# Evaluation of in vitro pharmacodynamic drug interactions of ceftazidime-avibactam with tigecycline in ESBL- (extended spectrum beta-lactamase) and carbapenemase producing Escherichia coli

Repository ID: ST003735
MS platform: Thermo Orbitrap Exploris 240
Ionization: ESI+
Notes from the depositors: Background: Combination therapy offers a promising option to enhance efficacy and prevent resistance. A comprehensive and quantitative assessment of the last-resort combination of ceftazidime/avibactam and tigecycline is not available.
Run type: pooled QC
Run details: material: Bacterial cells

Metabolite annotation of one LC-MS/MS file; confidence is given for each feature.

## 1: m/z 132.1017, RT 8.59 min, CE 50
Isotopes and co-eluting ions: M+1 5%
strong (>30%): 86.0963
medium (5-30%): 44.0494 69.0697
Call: Level 3: C6H13NO2 | [M+H]+ | Leucine or isomer | CC(C)CC(N)C(=O)O The isomer Norleucine (CCCCC(N)C(=O)O) fits about as well.
Fragment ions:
- 44.0494 C2H6N+
- 69.0697 C5H9+
- 86.0963 C5H12N+

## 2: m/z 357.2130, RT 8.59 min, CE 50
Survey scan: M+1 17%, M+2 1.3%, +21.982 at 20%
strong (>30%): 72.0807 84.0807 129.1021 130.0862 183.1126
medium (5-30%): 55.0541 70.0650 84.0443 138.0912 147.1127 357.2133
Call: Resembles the [M+H]+ spectrum of PyroGlu-Pro-Lys (NCCCCC(NC(=O)C1CCCN1C(=O)C1CCC(=O)N1)C(=O)O, m/z 355.1976); the precursor differs by +H2. (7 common, 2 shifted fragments) Formula C16H28N4O5, [M+H]+. Most simply two more hydrogens (a reduced form), position undetermined. The link is tentative.
Fragment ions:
- 70.0650 C4H8N+
- 72.0807 C4H10N+
- 84.0443 C4H6NO+
- 84.0807 C5H10N+
- 129.1021 C6H13N2O+
- 130.0862 C6H12NO2+
- 147.1127 C6H15N2O2+
- 183.1126 C9H15N2O2+
- 357.2133 C16H29N4O5+ (precursor)

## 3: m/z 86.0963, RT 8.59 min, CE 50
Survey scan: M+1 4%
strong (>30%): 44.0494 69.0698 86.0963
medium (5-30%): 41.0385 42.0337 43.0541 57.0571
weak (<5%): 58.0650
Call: Ion formula C5H12N+; adduct and structure open. May be an in-source fragment. Estimated probability 1.00.
Fragment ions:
- 41.0385 C3H5+
- 42.0337 C2H4N+
- 43.0541 C3H7+
- 44.0494 C2H6N+
- 69.0698 C5H9+
- 86.0963 C5H12N+ (precursor)

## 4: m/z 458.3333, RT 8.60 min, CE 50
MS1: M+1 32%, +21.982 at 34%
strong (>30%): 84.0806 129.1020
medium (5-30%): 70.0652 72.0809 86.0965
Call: Ion formula C22H44N5O5+; adduct and structure open. Likely class: Polypeptides. Estimated probability 1.00.
Fragment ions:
- 70.0652 C4H8N+
- 72.0809 C4H10N+
- 84.0806 C5H10N+
- 86.0965 C5H12N+
- 129.1020 C6H13N2O+

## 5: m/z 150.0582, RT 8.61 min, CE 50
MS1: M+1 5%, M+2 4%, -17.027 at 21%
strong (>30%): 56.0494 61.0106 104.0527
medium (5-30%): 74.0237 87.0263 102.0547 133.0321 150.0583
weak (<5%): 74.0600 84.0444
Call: [M+H]+ of Methionine (C5H11NO2S); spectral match. CSCCC(N)C(=O)O.
Fragment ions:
- 56.0494 C3H6N+
- 61.0106 C2H5S+
- 74.0237 C2H4NO2+
- 74.0600 C3H8NO+
- 84.0444 C4H6NO+
- 87.0263 C4H7S+
- 102.0547 C4H8NO2+
- 104.0527 C4H10NS+
- 133.0321 C5H9O2S+
- 150.0583 C5H12NO2S+ (precursor)

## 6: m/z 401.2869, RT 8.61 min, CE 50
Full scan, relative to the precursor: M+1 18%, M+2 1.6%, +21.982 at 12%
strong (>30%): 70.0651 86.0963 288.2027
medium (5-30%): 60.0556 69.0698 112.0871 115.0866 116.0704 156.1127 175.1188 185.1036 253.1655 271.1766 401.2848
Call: [M+H]+ of C18H36N6O4: isoleucylleucylarginine, CCC(C)C(N)C(=O)NC(CC(C)C)C(=O)NC(CCCN=C(N)N)C(=O)O, or an isomer much like it. Likely class: Polypeptides. Estimated probability 0.94.
Fragment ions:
- 69.0698 C5H9+
- 70.0651 C4H8N+
- 86.0963 C5H12N+
- 112.0871 C5H10N3+
- 115.0866 C5H11N2O+
- 116.0704 C5H10NO2+
- 156.1127 C7H14N3O+
- 175.1188 C6H15N4O2+
- 185.1036 C7H13N4O2+
- 253.1655 C12H21N4O2+
- 271.1766 C12H23N4O3+
- 288.2027 C12H26N5O3+
- 401.2848 C18H37N6O4+ (precursor)

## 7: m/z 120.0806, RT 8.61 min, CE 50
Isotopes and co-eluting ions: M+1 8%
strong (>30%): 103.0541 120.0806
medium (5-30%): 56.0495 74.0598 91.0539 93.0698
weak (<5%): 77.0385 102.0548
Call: Ion formula C8H10N+; adduct and structure open. May be an in-source fragment. Estimated probability 1.00.
Fragment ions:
- 56.0495 C3H6N+
- 91.0539 C7H7+
- 93.0698 C7H9+
- 103.0541 C8H7+
- 120.0806 C8H10N+ (precursor)

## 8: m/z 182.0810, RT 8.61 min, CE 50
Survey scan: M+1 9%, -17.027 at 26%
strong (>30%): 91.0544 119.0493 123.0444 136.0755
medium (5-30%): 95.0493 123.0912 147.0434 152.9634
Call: Neutral formula C9H11NO3 ([M+H]+); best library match Tyrosine, SMILES NC(Cc1ccc(O)cc1)C(=O)O.
Fragment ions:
- 91.0544 C7H7+ benzyl/tropylium
- 95.0493 C6H7O+ (piece *c1ccc(O)cc1)
- 119.0493 C8H7O+
- 123.0444 C7H7O2+
- 136.0755 C8H10NO+ tyrosine immonium
- 147.0434 C9H7O2+

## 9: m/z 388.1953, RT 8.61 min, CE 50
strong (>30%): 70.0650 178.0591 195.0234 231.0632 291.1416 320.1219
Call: Ion C17H27N5NaO4+, likely [M+Na]+ of C17H27N5O4; structure open. This ion alone may not settle the call. Estimated probability 0.93.
Fragment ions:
- 70.0650 C4H8N+
- 178.0591 C6H9N3NaO2+
- 231.0632 C11H12NaO4+
- 291.1416 C12H20N4NaO3+

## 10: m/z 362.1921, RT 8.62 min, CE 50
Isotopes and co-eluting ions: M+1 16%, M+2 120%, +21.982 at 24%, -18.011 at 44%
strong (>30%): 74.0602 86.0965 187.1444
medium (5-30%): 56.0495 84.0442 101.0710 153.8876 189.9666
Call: Ion C15H28N3O7+, likely [M+H]+ of C15H27N3O7; structure open. Estimated probability 0.90.
Fragment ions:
- 56.0495 C3H6N+
- 74.0602 C3H8NO+
- 84.0442 C4H6NO+
- 86.0965 C5H12N+
- 101.0710 C4H9N2O+
- 187.1444 C9H19N2O2+
Possible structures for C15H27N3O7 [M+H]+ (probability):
- 15% Thr-Glu-Ile, CCC(C)C(NC(=O)C(CCC(=O)O)NC(=O)C(N)C(C)O)C(=O)O
- 3% Thr-Ile-Glu, CCC(C)C(NC(=O)C(N)C(C)O)C(=O)NC(CCC(=O)O)C(=O)O
- 82% something else

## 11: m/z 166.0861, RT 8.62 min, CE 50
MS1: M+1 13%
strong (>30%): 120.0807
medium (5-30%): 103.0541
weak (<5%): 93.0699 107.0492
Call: Neutral formula C9H11NO2 ([M+H]+); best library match Phenylalanine, SMILES C(=O)(O)C(N)Cc1ccccc1. (Carboxylic acids and derivatives).
Fragment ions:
- 93.0699 C7H9+
- 103.0541 C8H7+
- 107.0492 C7H7O+
- 120.0807 C8H10N+

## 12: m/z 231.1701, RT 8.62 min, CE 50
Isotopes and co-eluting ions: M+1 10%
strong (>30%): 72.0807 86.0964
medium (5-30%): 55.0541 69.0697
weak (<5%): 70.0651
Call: ValylIsoleucine, C11H22N2O3, [M+H]+, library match (level 2). SMILES OC(=O)C(NC(=O)C(N)C(C)C)C(C)CC Isomers are not excluded.
Fragment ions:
- 55.0541 C4H7+
- 70.0651 C4H8N+
- 72.0807 C4H10N+
- 86.0964 C5H12N+

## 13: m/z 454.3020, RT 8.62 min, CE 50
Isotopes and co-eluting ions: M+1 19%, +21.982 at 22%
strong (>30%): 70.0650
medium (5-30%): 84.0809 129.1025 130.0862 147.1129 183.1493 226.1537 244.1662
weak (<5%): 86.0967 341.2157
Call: Ion C22H40N5O5+, likely [M+H]+ of C22H39N5O5; structure open. Likely class: Polypeptides. Estimated probability 0.98.
Fragment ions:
- 70.0650 C4H8N+
- 84.0809 C5H10N+
- 86.0967 C5H12N+
- 129.1025 C6H13N2O+
- 130.0862 C6H12NO2+
- 147.1129 C6H15N2O2+
- 183.1493 C10H19N2O+
- 244.1662 C11H22N3O3+
Possible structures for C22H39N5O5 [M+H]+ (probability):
- 20% CCC(C)C(N)C(=O)N1CCCC1C(=O)N1CCCC1C(=O)NC(CCCCN)C(=O)O (in silico)
- 80% something else

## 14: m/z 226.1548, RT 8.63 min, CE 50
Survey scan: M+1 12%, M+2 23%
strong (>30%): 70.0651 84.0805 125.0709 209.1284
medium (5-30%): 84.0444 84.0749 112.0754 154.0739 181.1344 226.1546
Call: Ion C11H20N3O2+, likely [M+H]+ of C11H19N3O2; structure open. Likely class: Carboxylic acids and derivatives. Estimated probability 0.83.
Fragment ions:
- 70.0651 C4H8N+
- 84.0444 C4H6NO+
- 84.0805 C5H10N+
- 112.0754 C6H10NO+
- 125.0709 C6H9N2O+
- 154.0739 C7H10N2O2+•
- 181.1344 C10H17N2O+
- 209.1284 C11H17N2O2+
- 226.1546 C11H20N3O2+ (precursor)
Possible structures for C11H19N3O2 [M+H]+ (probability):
- 30% NCCCCC1NC(=O)C2CCCN2C1=O
- 70% something else

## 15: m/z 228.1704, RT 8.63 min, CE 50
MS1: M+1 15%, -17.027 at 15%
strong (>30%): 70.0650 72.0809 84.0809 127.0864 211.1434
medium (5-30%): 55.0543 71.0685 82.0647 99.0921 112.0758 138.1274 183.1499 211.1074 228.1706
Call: Ion formula C11H22N3O2+; adduct and structure open. Estimated probability 0.99.
Fragment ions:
- 55.0543 C4H7+
- 70.0650 C4H8N+
- 72.0809 C4H10N+
- 82.0647 C5H8N+
- 84.0809 C5H10N+
- 99.0921 C5H11N2+
- 112.0758 C6H10NO+
- 127.0864 C6H11N2O+
- 138.1274 C9H16N+
- 183.1499 C10H19N2O+
- 211.1434 C11H19N2O2+
- 228.1706 C11H22N3O2+ (precursor)
Possible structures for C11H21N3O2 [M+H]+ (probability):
- 7% CC(C)CC1NC(=O)C(CCCN)NC1=O (in silico)
- 4% 3-(4-aminobutyl)-6-propan-2-ylpiperazine-2,5-dione, CC(C)C1NC(=O)C(CCCCN)NC1=O (in silico)
- 89% something else

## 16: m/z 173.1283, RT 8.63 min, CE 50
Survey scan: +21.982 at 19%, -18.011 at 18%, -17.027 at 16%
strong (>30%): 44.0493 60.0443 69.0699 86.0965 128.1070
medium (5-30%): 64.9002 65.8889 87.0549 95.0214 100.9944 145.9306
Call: Ion formula C8H17N2O2+; adduct and structure open. Likely class: Carboxylic acids and derivatives. Estimated probability 0.94.
Fragment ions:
- 44.0493 C2H6N+
- 60.0443 C2H6NO+
- 69.0699 C5H9+
- 86.0965 C5H12N+
- 87.0549 C3H7N2O+
- 128.1070 C7H14NO+
Possible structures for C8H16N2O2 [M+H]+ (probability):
- 14% 2-acetamido-3-methylpentanamide, CCC(C)C(NC(C)=O)C(N)=O
- 6% 2-acetamido-4-methylpentanamide, CC(=O)NC(CC(C)C)C(N)=O
- 80% something else

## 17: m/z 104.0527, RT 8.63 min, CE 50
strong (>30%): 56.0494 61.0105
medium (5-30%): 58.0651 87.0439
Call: Ion formula C4H10NS+; adduct and structure open. May be an in-source fragment. Estimated probability 1.00.
Fragment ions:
- 56.0494 C3H6N+
- 58.0651 C3H8N+
- 61.0105 C2H5S+

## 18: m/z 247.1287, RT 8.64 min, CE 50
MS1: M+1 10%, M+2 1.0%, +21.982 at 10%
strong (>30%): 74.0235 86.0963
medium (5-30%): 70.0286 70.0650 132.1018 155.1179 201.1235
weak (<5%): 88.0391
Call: Ion C10H19N2O5+, likely [M+H]+ of C10H18N2O5; structure open. Estimated probability 0.98.
Fragment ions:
- 70.0286 C3H4NO+
- 70.0650 C4H8N+
- 74.0235 C2H4NO2+
- 86.0963 C5H12N+
- 132.1018 C6H14NO2+
- 155.1179 C8H15N2O+
- 201.1235 C9H17N2O3+
Possible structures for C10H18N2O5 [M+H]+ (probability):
- 43% beta-Aspartylleucine, CC(C)CC(NC(=O)CC(N)C(=O)O)C(=O)O
- 3% Asp-Ile, CCC(C)C(NC(=O)C(N)CC(=O)O)C(=O)O
- 54% something else

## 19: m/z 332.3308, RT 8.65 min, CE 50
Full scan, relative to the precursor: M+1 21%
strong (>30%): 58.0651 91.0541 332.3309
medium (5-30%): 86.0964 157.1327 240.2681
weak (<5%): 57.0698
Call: Ion formula C23H42N+; adduct and structure open. Likely class: Benzene and substituted derivatives. Estimated probability 1.00.
Fragment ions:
- 58.0651 C3H8N+
- 86.0964 C5H12N+
- 91.0541 C7H7+
- 240.2681 C16H34N+
- 332.3309 C23H42N+ (precursor)

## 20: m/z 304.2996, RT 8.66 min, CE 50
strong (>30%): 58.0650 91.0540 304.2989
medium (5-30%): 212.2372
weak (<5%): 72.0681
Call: [M]+ of C21H38N: Benzododecinium, CCCCCCCCCCCC[N+](C)(C)Cc1ccccc1, or an isomer much like it. Likely class: Benzene and substituted derivatives. Estimated probability 0.97.
Fragment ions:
- 58.0650 C3H8N+
- 91.0540 C7H7+
- 212.2372 C14H30N+
- 304.2989 C21H38N+ (precursor)
Possible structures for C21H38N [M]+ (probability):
- 97% Benzododecinium, CCCCCCCCCCCC[N+](C)(C)Cc1ccccc1
- 3% something else

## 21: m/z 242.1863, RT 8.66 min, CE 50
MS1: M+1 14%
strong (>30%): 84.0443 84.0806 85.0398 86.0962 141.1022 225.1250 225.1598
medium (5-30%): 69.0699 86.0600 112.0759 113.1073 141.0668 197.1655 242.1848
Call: Ion formula C12H24N3O2+; adduct and structure open. Likely class: Carboximidic acids and derivatives. Estimated probability 0.94.
Fragment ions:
- 69.0699 C5H9+
- 84.0443 C4H6NO+
- 84.0806 C5H10N+
- 85.0398 C3H5N2O+
- 86.0600 C4H8NO+
- 86.0962 C5H12N+
- 112.0759 C6H10NO+
- 113.1073 C6H13N2+
- 141.1022 C7H13N2O+
- 197.1655 C11H21N2O+
- 225.1598 C12H21N2O2+
- 242.1848 C12H24N3O2+ (precursor)
Possible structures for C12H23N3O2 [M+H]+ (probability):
- 14% 3-(4-aminobutyl)-6-(2-methylpropyl)piperazine-2,5-dione, CC(C)CC1NC(=O)C(CCCCN)NC1=O
- 4% 3-(4-aminobutyl)-6-[(2S)-butan-2-yl]piperazine-2,5-dione, CCC(C)C1NC(=O)C(CCCCN)NC1=O (in silico)
- 82% something else

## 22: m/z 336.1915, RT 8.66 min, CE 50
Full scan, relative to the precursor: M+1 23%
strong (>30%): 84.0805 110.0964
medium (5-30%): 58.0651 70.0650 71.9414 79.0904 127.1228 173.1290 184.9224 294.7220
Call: Ion C17H26N3O4+, likely [M+H]+ of C17H25N3O4; structure open. Likely class: Carboxylic acids and derivatives. Estimated probability 0.95.
Fragment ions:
- 58.0651 C3H8N+
- 70.0650 C4H8N+
- 84.0805 C5H10N+
- 110.0964 C7H12N+
- 127.1228 C7H15N2+
- 173.1290 C8H17N2O2+
Possible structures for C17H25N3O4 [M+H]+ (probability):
- 12% NCCCN1CCCC1C(=O)NC(Cc1ccc(O)cc1)C(=O)O (in silico)
- 88% something else

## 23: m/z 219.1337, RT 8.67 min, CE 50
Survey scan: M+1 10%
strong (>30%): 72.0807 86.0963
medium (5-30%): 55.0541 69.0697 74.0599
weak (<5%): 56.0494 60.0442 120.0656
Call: Ion C9H19N2O4+, likely [M+H]+ of C9H18N2O4; structure open. Estimated probability 0.99.
Fragment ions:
- 55.0541 C4H7+
- 56.0494 C3H6N+
- 69.0697 C5H9+
- 72.0807 C4H10N+
- 74.0599 C3H8NO+
- 86.0963 C5H12N+
Possible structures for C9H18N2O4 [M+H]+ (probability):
- 26% isoleucylserine, CCC(C)C(N)C(=O)NC(CO)C(=O)O
- 6% Leu-Ser, CC(C)CC(N)C(=O)NC(CO)C(=O)O
- 68% something else

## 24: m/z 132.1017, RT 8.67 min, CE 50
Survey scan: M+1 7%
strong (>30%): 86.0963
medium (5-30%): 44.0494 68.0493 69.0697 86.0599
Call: Formula C6H13NO2, ion [M+H]+. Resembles Leucine (CC(C)CC(N)C(=O)O) but not peak for peak; possibly an isomer. Alternative with the same formula: Norleucine (CCCCC(N)C(=O)O). May be an in-source fragment of 18.
Fragment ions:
- 44.0494 C2H6N+
- 69.0697 C5H9+
- 86.0963 C5H12N+

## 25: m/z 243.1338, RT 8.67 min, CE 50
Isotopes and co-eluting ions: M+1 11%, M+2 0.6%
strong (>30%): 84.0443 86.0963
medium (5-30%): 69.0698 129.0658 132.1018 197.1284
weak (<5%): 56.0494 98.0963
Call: Level 3: related to the [M+H]+ ion of Pyroglutamylvaline, CC(C)C(NC(=O)C1CCC(=O)N1)C(=O)O, with +CH2 (+14.0157 Da). (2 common, 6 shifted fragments) Ion C11H19N2O4+, neutral C11H18N2O4. Reads as one more CH2 (methylated form or homolog). The formula is firmer than the structure.
Fragment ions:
- 56.0494 C3H6N+
- 69.0698 C5H9+
- 84.0443 C4H6NO+
- 86.0963 C5H12N+
- 129.0658 C5H9N2O2+
- 132.1018 C6H14NO2+
- 197.1284 C10H17N2O2+

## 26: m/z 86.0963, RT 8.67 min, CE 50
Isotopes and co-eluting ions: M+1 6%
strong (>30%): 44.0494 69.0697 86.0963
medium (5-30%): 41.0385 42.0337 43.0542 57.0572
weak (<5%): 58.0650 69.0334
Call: Ion formula C5H12N+; adduct and structure open. May be an in-source fragment. Estimated probability 1.00.
Fragment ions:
- 41.0385 C3H5+
- 42.0337 C2H4N+
- 43.0542 C3H7+
- 44.0494 C2H6N+
- 58.0650 C3H8N+
- 69.0697 C5H9+
- 86.0963 C5H12N+ (precursor)

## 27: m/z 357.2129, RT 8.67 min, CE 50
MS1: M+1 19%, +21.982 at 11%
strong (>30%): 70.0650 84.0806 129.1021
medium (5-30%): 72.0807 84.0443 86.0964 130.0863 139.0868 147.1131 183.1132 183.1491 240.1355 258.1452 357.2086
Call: Ion formula C16H29N4O5+; adduct and structure open. Estimated probability 0.99.
Fragment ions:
- 70.0650 C4H8N+
- 72.0807 C4H10N+
- 84.0443 C4H6NO+
- 84.0806 C5H10N+
- 86.0964 C5H12N+
- 129.1021 C6H13N2O+
- 130.0863 C6H12NO2+
- 139.0868 C7H11N2O+
- 147.1131 C6H15N2O2+
- 183.1132 C9H15N2O2+
- 183.1491 C10H19N2O+
- 240.1355 C13H20O4+•
- 258.1452 C11H20N3O4+

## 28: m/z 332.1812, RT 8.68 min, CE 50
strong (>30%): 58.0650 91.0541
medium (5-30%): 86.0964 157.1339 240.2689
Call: Ion C14H26N3O6+, likely [M+H]+ of C14H25N3O6; structure open. Likely class: Polypeptides. Estimated probability 0.98.
Fragment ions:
- 58.0650 C3H8N+
- 86.0964 C5H12N+
- 91.0541 C7H7+
- 157.1339 C8H17N2O+
Possible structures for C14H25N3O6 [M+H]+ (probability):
- 27% Ile-Ala-Glu, CCC(C)C(N)C(=O)NC(C)C(=O)NC(CCC(=O)O)C(=O)O
- 13% Ala-Ile-Glu, CCC(C)C(NC(=O)C(C)N)C(=O)NC(CCC(=O)O)C(=O)O
- 60% something else

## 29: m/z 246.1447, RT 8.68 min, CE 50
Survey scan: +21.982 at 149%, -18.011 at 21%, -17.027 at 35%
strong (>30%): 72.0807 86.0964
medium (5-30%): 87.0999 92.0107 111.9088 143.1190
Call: Ion C10H20N3O4+, likely [M+H]+ of C10H19N3O4; structure open. Estimated probability 0.97.
Fragment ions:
- 72.0807 C4H10N+
- 86.0964 C5H12N+

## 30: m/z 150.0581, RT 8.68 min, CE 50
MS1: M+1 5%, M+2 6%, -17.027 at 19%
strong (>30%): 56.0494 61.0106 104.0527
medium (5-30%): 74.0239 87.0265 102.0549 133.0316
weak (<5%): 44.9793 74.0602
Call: Putatively Methionine (C5H11NO2S, [M+H]+): CSCCC(N)C(=O)O A positional isomer or stereoisomer could give the same spectrum. (Carboxylic acids and derivatives).
Fragment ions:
- 56.0494 C3H6N+
- 61.0106 C2H5S+
- 74.0239 C2H4NO2+
- 74.0602 C3H8NO+
- 87.0265 C4H7S+
- 102.0549 C4H8NO2+
- 104.0527 C4H10NS+
- 133.0316 C5H9O2S+
